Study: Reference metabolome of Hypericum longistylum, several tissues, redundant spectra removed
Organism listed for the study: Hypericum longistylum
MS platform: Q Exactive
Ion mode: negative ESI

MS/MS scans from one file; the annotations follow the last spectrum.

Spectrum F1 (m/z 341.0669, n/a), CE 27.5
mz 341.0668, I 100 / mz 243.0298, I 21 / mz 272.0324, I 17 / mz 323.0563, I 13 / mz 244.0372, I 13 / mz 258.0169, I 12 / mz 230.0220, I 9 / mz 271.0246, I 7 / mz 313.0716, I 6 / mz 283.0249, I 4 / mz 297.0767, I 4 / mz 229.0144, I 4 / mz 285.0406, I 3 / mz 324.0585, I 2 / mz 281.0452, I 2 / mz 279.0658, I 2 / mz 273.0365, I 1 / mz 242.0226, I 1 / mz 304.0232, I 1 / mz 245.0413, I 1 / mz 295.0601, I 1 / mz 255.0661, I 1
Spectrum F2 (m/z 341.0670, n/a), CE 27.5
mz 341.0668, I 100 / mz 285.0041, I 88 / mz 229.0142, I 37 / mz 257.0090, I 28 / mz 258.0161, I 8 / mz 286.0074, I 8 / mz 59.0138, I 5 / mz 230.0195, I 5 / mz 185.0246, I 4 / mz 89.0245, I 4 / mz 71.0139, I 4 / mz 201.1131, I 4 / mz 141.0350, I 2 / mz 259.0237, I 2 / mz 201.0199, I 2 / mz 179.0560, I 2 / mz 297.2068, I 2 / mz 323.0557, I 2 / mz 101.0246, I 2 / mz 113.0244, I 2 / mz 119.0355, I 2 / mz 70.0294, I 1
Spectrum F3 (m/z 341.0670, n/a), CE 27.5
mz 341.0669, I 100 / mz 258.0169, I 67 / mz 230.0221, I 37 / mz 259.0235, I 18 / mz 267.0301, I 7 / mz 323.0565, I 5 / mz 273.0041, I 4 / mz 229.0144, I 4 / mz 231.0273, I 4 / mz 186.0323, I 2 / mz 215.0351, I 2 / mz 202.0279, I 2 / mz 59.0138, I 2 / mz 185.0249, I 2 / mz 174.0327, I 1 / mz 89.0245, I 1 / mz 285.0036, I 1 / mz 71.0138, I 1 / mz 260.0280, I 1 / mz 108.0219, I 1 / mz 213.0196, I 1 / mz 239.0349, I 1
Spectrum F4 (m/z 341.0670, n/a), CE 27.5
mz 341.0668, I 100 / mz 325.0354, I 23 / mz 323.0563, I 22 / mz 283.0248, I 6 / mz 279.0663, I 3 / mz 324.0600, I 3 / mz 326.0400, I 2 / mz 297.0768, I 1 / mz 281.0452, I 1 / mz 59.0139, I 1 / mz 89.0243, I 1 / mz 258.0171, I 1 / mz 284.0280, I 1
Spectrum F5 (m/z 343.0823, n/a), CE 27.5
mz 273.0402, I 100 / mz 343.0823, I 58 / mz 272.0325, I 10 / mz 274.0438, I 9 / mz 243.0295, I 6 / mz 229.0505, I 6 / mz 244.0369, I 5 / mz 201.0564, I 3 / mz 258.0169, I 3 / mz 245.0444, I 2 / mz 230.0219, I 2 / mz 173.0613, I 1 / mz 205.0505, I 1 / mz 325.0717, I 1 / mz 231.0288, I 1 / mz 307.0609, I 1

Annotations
F1 (341.0669): The ion is C18H13O7-.
Peak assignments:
  m/z 243.0298 C13H7O5- loss of C5H6O2
  m/z 244.0372 C13H8O5-•
  m/z 255.0661 C15H11O4- loss of C3H2O3
  m/z 272.0324 C14H8O6-•
  m/z 279.0658 C17H11O4- loss of CH2O3
  m/z 281.0452 C16H9O5- loss of C2H4O2
  m/z 285.0406 C15H9O6- loss of C3H4O
  m/z 297.0767 C17H13O5- loss of CO2
  m/z 313.0716 C17H13O6- loss of CO
  m/z 323.0563 C18H11O6- loss of H2O
  m/z 341.0668 C18H13O7- (precursor)
F2 (341.0670): The ion is C18H13O7-. Class: Benzopyrans.
Peak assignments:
  m/z 59.0138 C2H3O2-
  m/z 71.0139 C3H3O2-
  m/z 89.0245 C3H5O3-
  m/z 341.0668 C18H13O7- (precursor)
F3 (341.0670): The ion is C18H13O7-.
Peak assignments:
  m/z 323.0565 C18H11O6- loss of H2O
  m/z 341.0669 C18H13O7- (precursor)
F4 (341.0670): The ion is C18H13O7-.
Peak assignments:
  m/z 279.0663 C17H11O4- loss of CH2O3
  m/z 323.0563 C18H11O6- loss of H2O
  m/z 325.0354 C17H9O7- loss of CH4
  m/z 341.0668 C18H13O7- (precursor)
F5 (343.0823): The ion is C18H15O7-. Class: Benzopyrans.
Peak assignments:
  m/z 229.0505 C13H9O4- loss of C5H6O3
  m/z 243.0295 C13H7O5- loss of C5H8O2
  m/z 272.0325 C14H8O6-•
  m/z 273.0402 C14H9O6- loss of C4H6O
  m/z 343.0823 C18H15O7- (precursor)
